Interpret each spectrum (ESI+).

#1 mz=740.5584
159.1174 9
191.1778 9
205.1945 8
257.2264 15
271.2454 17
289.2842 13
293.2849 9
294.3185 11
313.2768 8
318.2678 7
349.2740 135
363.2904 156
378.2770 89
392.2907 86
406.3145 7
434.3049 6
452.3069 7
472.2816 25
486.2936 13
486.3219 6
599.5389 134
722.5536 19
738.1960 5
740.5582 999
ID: Ion formula probably C42H79NO7P+. tR 440 s.
Peak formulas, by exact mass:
  740.5582 precursor
  599.5389 C40H71O3+
  472.2816 C24H43NO6P+
  392.2907 C20H43NO4P+
  363.2904 C23H39O3+
  349.2740 C22H37O3+
  293.2849 C20H37O+
  257.2264 C19H29+
  205.1945 C15H25+
  159.1174 C12H15+

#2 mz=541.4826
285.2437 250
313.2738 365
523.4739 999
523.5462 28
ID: Ion C33H65O5+, likely [M+H]+ of C33H64O5; structure open. (p = 1.00). tR 442 s.
Peak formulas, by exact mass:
  523.4739 C33H63O4+
  313.2738 C19H37O3+
  285.2437 C17H33O3+

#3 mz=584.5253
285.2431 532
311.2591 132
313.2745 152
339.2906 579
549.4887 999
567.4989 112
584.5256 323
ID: Level 3: DG 14:0_18:1 | C35H66O5 | [M+NH4]+. Chain lengths come from the fragments; sn-positions and double-bond positions are open. tR 442 s.
Peak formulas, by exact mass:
  584.5256 precursor
  567.4989 C35H67O5+
  549.4887 C35H65O4+
  339.2906 C21H39O3+
  313.2745 C19H37O3+
  311.2591 C19H35O3+
  285.2431 C17H33O3+

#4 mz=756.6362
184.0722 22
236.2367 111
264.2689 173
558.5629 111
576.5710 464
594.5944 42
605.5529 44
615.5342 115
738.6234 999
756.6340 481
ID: Ion C44H86NO8+, likely [M+H]+ of C44H85NO8; structure open. Likely class: Sphingolipids. (p = 0.97). tR 443 s.
Peak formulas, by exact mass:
  756.6340 precursor
  738.6234 C44H84NO7+
  576.5710 C38H74NO2+
  558.5629 C38H72NO+
  264.2689 C18H34N+
  236.2367 C16H30N+

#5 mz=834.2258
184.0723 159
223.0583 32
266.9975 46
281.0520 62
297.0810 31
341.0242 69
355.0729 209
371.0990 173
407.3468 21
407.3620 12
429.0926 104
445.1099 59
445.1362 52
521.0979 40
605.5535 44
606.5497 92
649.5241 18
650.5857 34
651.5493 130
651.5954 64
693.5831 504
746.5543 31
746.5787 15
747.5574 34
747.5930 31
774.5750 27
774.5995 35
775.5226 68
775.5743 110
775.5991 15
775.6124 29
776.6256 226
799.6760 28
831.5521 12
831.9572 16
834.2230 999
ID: Unassigned. tR 443 s.

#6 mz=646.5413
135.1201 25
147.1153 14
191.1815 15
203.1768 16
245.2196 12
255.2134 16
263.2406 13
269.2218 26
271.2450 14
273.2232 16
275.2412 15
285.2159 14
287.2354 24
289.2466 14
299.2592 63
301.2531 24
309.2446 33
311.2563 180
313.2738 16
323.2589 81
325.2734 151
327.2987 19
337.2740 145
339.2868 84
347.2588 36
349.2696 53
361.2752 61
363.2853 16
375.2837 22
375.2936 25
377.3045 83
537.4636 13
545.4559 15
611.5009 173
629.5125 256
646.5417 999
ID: DG 37:5, C40H68O5, [M+NH4]+; diacylglycerol by its class-specific fragments. Sum composition; the individual chains are not resolved. tR 445 s.
Peak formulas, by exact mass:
  646.5417 precursor
  629.5125 C40H69O5+
  611.5009 C40H67O4+
  545.4559 C35H61O4+
  537.4636 C37H61O2+
  377.3045 C24H41O3+
  361.2752 C23H37O3+
  347.2588 C22H35O3+
  337.2740 C21H37O3+
  325.2734 C20H37O3+
  323.2589 C20H35O3+
  313.2738 C19H37O3+
  311.2563 C19H35O3+
  309.2446 C22H31N+•
  301.2531 C21H33O+
  299.2592 C18H35O3+
  287.2354 C20H31O+

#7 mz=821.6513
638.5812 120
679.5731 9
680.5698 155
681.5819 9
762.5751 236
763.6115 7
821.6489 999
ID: Ion C46H91N2NaO6P+, likely [M+Na]+ of C46H91N2O6P; structure open. (p = 0.95). tR 446 s.
Peak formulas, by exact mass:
  821.6489 precursor
  762.5751 C43H82NNaO6P+

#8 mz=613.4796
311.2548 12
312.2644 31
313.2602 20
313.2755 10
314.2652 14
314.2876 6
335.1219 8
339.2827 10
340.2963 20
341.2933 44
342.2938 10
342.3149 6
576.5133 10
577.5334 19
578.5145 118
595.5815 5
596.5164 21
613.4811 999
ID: Unassigned. tR 447 s.

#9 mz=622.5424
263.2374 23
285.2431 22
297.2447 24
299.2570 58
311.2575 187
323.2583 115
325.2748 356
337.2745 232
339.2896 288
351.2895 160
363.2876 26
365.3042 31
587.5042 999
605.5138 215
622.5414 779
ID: Level 3: DG 35:3 | C38H68O5 | [M+NH4]+. Only the total of carbons and double bonds is known. tR 447 s.
Peak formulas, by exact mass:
  622.5414 precursor
  605.5138 C38H69O5+
  587.5042 C38H67O4+
  351.2895 C22H39O3+
  339.2896 C21H39O3+
  337.2745 C21H37O3+
  325.2748 C20H37O3+
  323.2583 C20H35O3+
  311.2575 C19H35O3+
  299.2570 C18H35O3+

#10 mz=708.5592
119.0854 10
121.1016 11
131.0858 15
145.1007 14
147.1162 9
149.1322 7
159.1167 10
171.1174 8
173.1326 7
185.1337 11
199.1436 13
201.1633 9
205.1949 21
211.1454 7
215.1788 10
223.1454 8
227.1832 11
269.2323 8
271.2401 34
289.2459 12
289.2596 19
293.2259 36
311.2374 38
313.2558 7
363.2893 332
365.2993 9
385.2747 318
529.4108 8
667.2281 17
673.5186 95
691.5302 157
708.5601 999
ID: Fragments are those of a diacylglycerol. Mass fits DG 20:3_22:6, C45H70O5, as [M+NH4]+. tR 448 s.
Peak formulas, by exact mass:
  708.5601 precursor
  691.5302 C45H71O5+
  673.5186 C45H69O4+
  385.2747 C25H37O3+
  363.2893 C23H39O3+
  311.2374 C22H31O+
  293.2259 C22H29+
  205.1949 C15H25+
  145.1007 C11H13+
  131.0858 C10H11+

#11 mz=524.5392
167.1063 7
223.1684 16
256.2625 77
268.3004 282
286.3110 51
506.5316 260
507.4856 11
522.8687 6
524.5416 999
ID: Ion C34H70NO2+, likely [M+H]+ of C34H69NO2; structure open. (p = 0.99). tR 450 s.
Ranked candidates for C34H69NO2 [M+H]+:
  N-[(2S,3R)-3-hydroxyoctadecan-2-yl]hexadecanamide, CCCCCCCCCCCCCCCC(=O)NC(C)C(O)CCCCCCCCCCCCCCC 30%
  none of these 70%
Peak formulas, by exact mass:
  524.5416 precursor
  506.5316 C34H68NO+
  286.3110 C18H40NO+
  268.3004 C18H38N+
  256.2625 C16H34NO+

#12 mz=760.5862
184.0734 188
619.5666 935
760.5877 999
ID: The ion is C42H83NO8P+. Likely class: Glycerophospholipids. (p = 1.00). tR 451 s.
Peak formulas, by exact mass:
  760.5877 precursor
  619.5666 C40H75O4+
  184.0734 C5H15NO4P+

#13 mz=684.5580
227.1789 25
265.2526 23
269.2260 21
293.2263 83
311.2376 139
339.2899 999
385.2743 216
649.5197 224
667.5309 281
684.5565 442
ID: Lipid: DG 18:1_22:6 (C43H70O5, [M+NH4]+). tR 453 s.
Peak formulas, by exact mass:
  684.5565 precursor
  667.5309 C43H71O5+
  649.5197 C43H69O4+
  385.2743 C25H37O3+
  339.2899 C21H39O3+
  311.2376 C22H31O+
  293.2263 C22H29+

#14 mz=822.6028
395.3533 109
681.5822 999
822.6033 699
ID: The ion is C47H85NO8P+. Likely class: Glycerophospholipids. (p = 0.99). tR 453 s.
Peak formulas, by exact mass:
  822.6033 precursor
  681.5822 C45H77O4+
  395.3533 C25H47O3+

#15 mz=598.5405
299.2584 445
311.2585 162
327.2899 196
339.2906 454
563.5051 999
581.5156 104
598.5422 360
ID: [M+NH4]+ of DG 33:1, C36H68O5 (rule-based lipid annotation). tR 455 s.
Peak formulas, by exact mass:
  598.5422 precursor
  581.5156 C36H69O5+
  563.5051 C36H67O4+
  339.2906 C21H39O3+
  327.2899 C20H39O3+
  311.2585 C19H35O3+
  299.2584 C18H35O3+

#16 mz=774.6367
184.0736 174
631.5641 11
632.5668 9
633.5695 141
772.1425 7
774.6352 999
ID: ether phosphatidylcholine; PC O-36:1; C44H88NO7P; [M+H]+. Sum composition; the individual chains are not resolved. tR 456 s.
Peak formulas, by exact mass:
  774.6352 precursor
  631.5641 C41H75O4+
  184.0736 C5H15NO4P+

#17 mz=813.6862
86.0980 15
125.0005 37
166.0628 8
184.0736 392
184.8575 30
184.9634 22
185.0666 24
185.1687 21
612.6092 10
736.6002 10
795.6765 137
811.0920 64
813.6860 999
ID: SM 42:2;O2, C47H93N2O6P, [M+H]+; sphingomyelin by its class-specific fragments. Only the total of carbons and double bonds is known. tR 456 s.
Peak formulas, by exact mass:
  813.6860 precursor
  795.6765 C47H92N2O5P+
  184.0736 C5H15NO4P+
  125.0005 C2H6O4P+

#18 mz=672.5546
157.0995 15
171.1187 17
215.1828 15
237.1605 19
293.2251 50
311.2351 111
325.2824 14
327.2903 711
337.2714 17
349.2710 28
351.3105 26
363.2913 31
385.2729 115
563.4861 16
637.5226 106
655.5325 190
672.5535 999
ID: Lipid: DG 17:0_22:6 (C42H70O5, [M+NH4]+). tR 457 s.
Peak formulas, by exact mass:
  672.5535 precursor
  655.5325 C42H71O5+
  385.2729 C25H37O3+
  327.2903 C20H39O3+
  311.2351 C22H31O+
  293.2251 C22H29+

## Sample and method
Species: Homo sapiens
Medium: delipidated serum DMEM
Material: cultured hepatoma cells
Method: positive mode QTOF lipidomics
Time: 24 h
Genotype: GCKR wild-type overexpression
Strain: HuH-7 Lok
Treatment: oleic acid 200 uM
Study: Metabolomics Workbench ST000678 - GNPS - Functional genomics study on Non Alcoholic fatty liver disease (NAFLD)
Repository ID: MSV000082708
